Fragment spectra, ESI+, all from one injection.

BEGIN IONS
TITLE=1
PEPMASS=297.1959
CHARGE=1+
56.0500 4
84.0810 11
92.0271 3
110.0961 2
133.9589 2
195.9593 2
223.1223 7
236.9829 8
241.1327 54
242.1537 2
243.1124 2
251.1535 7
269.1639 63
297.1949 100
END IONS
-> Composition C19H25N2O+; not identified further. Estimated probability 0.99.
Assigned peaks: 56.0500 C3H6N+; 84.0810 C5H10N+; 223.1223 C15H15N2+; 241.1327 C15H17N2O+; 251.1535 C17H19N2+; 269.1639 C17H21N2O+; 297.1949 C19H25N2O+ (precursor)

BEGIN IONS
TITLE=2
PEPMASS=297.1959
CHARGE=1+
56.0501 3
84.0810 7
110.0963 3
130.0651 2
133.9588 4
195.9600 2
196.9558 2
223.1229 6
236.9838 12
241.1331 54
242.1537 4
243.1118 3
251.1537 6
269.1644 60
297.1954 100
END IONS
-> Composition C19H25N2O+; not identified further. Estimated probability 0.99.
Assigned peaks: 56.0501 C3H6N+; 84.0810 C5H10N+; 110.0963 C7H12N+; 223.1229 C15H15N2+; 241.1331 C15H17N2O+; 242.1537 C16H20NO+; 251.1537 C17H19N2+; 269.1644 C17H21N2O+; 297.1954 C19H25N2O+ (precursor)

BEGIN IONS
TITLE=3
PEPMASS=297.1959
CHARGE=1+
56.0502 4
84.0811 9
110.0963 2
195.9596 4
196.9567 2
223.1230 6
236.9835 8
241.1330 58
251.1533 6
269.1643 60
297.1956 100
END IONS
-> Composition C19H25N2O+; not identified further. Estimated probability 0.99.
Assigned peaks: 56.0502 C3H6N+; 84.0811 C5H10N+; 223.1230 C15H15N2+; 241.1330 C15H17N2O+; 269.1643 C17H21N2O+; 297.1956 C19H25N2O+ (precursor)

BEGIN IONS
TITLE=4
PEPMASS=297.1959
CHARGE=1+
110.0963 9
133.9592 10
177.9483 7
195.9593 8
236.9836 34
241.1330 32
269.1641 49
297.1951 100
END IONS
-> Composition C19H25N2O+; not identified further. Estimated probability 0.99.
Assigned peaks: 110.0963 C7H12N+; 241.1330 C15H17N2O+; 269.1641 C17H21N2O+; 297.1951 C19H25N2O+ (precursor)

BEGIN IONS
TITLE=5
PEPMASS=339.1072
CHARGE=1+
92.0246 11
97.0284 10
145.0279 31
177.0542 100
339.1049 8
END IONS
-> Composition C16H19O8+; not identified further. Likely class: Cinnamic acids and derivatives. Estimated probability 0.99.
Assigned peaks: 97.0284 C5H5O2+; 145.0279 C9H5O2+; 177.0542 C10H9O3+; 339.1049 C16H19O8+ (precursor)

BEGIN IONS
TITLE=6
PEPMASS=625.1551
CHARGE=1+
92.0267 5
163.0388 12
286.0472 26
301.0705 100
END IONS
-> Composition C31H29O14+; not identified further. Likely class: Flavonoids. Estimated probability 0.99.
Assigned peaks: 163.0388 C9H7O3+; 286.0472 C15H10O6+•; 301.0705 C16H13O6+

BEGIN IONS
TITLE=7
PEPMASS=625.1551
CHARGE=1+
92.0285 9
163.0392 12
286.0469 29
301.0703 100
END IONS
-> Composition C31H29O14+; not identified further. Likely class: Flavonoids. Estimated probability 0.99.
Assigned peaks: 163.0392 C9H7O3+; 286.0469 C15H10O6+•; 301.0703 C16H13O6+

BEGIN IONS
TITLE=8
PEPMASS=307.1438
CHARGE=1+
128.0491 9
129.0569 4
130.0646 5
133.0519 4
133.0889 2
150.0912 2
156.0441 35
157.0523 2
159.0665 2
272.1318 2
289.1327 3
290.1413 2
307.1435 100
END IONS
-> Composition C19H19N2O2+; not identified further. Estimated probability 0.99.
Assigned peaks: 128.0491 C9H6N+; 129.0569 C9H7N+•; 130.0646 C9H8N+; 133.0519 C8H7NO+•; 150.0912 C9H12NO+; 156.0441 C10H6NO+; 289.1327 C19H17N2O+; 307.1435 C19H19N2O2+ (precursor)

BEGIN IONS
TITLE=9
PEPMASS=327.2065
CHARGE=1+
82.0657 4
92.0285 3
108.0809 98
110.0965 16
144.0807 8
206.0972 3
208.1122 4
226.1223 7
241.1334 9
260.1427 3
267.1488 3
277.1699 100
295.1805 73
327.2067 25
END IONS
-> Ion C20H27N2O2+, likely [M+H]+ of C20H26N2O2; structure open. Estimated probability 0.99.
Assigned peaks: 108.0809 C7H10N+; 110.0965 C7H12N+; 144.0807 C10H10N+; 226.1223 C15H16NO+; 241.1334 C15H17N2O+; 277.1699 C19H21N2+; 295.1805 C19H23N2O+; 327.2067 C20H27N2O2+ (precursor)

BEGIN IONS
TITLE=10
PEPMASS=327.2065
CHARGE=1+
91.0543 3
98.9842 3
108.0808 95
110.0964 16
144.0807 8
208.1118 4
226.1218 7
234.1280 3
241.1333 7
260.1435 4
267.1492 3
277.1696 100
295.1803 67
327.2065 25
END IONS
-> Ion C20H27N2O2+, likely [M+H]+ of C20H26N2O2; structure open. Estimated probability 0.99.
Assigned peaks: 108.0808 C7H10N+; 110.0964 C7H12N+; 144.0807 C10H10N+; 226.1218 C15H16NO+; 241.1333 C15H17N2O+; 277.1696 C19H21N2+; 295.1803 C19H23N2O+; 327.2065 C20H27N2O2+ (precursor)

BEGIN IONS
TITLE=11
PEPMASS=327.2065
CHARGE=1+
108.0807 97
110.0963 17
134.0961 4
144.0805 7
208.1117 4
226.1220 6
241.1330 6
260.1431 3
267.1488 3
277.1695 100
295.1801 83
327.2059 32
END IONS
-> Ion C20H27N2O2+, likely [M+H]+ of C20H26N2O2; structure open. Estimated probability 0.99.
Assigned peaks: 108.0807 C7H10N+; 110.0963 C7H12N+; 144.0805 C10H10N+; 226.1220 C15H16NO+; 241.1330 C15H17N2O+; 277.1695 C19H21N2+; 295.1801 C19H23N2O+; 327.2059 C20H27N2O2+ (precursor)

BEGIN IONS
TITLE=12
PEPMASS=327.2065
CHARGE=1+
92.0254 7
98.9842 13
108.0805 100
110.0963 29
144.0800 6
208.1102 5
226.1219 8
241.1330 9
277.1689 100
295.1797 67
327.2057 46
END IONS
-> Ion C20H27N2O2+, likely [M+H]+ of C20H26N2O2; structure open. Estimated probability 0.99.
Assigned peaks: 108.0805 C7H10N+; 110.0963 C7H12N+; 144.0800 C10H10N+; 226.1219 C15H16NO+; 241.1330 C15H17N2O+; 295.1797 C19H23N2O+; 327.2057 C20H27N2O2+ (precursor)

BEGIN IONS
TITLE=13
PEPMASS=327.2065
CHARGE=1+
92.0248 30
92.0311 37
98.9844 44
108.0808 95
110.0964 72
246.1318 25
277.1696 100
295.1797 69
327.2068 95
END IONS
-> Ion C20H27N2O2+, likely [M+H]+ of C20H26N2O2; structure open. Estimated probability 0.96.
Assigned peaks: 92.0248 C6H4O+•; 108.0808 C7H10N+; 110.0964 C7H12N+; 277.1696 C19H21N2+; 295.1797 C19H23N2O+; 327.2068 C20H27N2O2+ (precursor)

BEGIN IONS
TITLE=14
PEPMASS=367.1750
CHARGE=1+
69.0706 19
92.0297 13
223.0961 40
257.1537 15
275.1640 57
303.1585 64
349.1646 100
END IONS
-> Composition C19H27O7+; not identified further. Estimated probability 0.98.
Assigned peaks: 69.0706 C5H9+; 223.0961 C12H15O4+; 257.1537 C17H21O2+; 275.1640 C17H23O3+; 303.1585 C18H23O4+; 349.1646 C19H25O6+

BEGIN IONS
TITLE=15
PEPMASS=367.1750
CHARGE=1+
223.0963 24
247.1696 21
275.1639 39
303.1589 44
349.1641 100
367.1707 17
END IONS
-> Ion C19H27O7+, likely [M+H]+ of C19H26O7; structure open. Estimated probability 0.78.
Assigned peaks: 223.0963 C12H15O4+; 247.1696 C16H23O2+; 275.1639 C17H23O3+; 303.1589 C18H23O4+; 349.1641 C19H25O6+

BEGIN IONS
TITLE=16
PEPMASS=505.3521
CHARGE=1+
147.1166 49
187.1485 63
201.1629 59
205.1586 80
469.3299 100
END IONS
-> Composition C30H49O6+; not identified further. Likely class: Prenol lipids. Estimated probability 1.00.
Chance of each structure for C30H48O6 [M+H]+: Myrianthic acid, CC1CCC2(C(=O)O)CCC3(C)C(=CCC4C5(C)CC(O)C(O)C(C)(CO)C5CCC43C)C2C1(C)O: 0.30; CC1(C)CCC2(C(=O)O)C(O)CC3(C)C(=CCC4C5(C)CC(O)C(O)C(C)(CO)C5CCC43C)C2C1: 0.18; CC1(CO)CCC2(C(=O)O)CCC3(C)C(=CCC4C5(C)CC(O)C(O)C(C)(CO)C5CCC43C)C2C1: 0.08; 6beta-hydroxyarjunic acid, CC1(C)CCC2(C(=O)O)CCC3(C)C(=CCC4C5(C)CC(O)C(O)C(C)(C)C5C(O)CC43C)C2C1O: 0.05; CC1(C)CCC2(C(=O)O)C(O)CC3(C)C(=CCC4C5(C)CCC(O)C(C)(CO)C5C(O)CC43C)C2C1: 0.03; not listed: 0.36
Assigned peaks: 147.1166 C11H15+; 187.1485 C14H19+; 201.1629 C15H21+; 205.1586 C14H21O+; 469.3299 C30H45O4+

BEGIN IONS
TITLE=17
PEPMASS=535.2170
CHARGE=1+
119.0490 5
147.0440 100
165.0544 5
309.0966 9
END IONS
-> Composition C27H35O11+; not identified further. Estimated probability 0.99.
Assigned peaks: 119.0490 C8H7O+; 147.0440 C9H7O2+; 165.0544 C9H9O3+; 309.0966 C15H17O7+

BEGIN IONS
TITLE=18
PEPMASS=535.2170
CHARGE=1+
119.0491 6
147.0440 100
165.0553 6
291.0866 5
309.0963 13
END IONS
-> Composition C27H35O11+; not identified further. Estimated probability 0.99.
Assigned peaks: 119.0491 C8H7O+; 147.0440 C9H7O2+; 165.0553 C9H9O3+; 291.0866 C15H15O6+; 309.0963 C15H17O7+

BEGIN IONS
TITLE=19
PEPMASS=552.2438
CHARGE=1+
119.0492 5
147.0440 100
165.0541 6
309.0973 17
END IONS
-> Ion C27H38NO11+, likely [M+NH4]+ of C27H34O11; structure open. Estimated probability 1.00.
Chance of each structure for C27H34O11 [M+NH4]+: O=C(O)CC1CCC(=O)C1CC=CCCOC1OC(COC(=O)C=Cc2ccc(O)cc2)C(O)C(O)C1O (in silico): 0.15; not listed: 0.85
Assigned peaks: 119.0492 C8H7O+; 147.0440 C9H7O2+; 165.0541 C9H9O3+; 309.0973 C15H17O7+

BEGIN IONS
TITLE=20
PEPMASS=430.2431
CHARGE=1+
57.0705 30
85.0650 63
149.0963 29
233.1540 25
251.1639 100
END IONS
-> Ion C21H36NO8+, likely [M+NH4]+ of C21H32O8; structure open. Estimated probability 0.99.
Assigned peaks: 57.0705 C4H9+; 85.0650 C5H9O+; 149.0963 C10H13O+; 233.1540 C15H21O2+; 251.1639 C15H23O3+
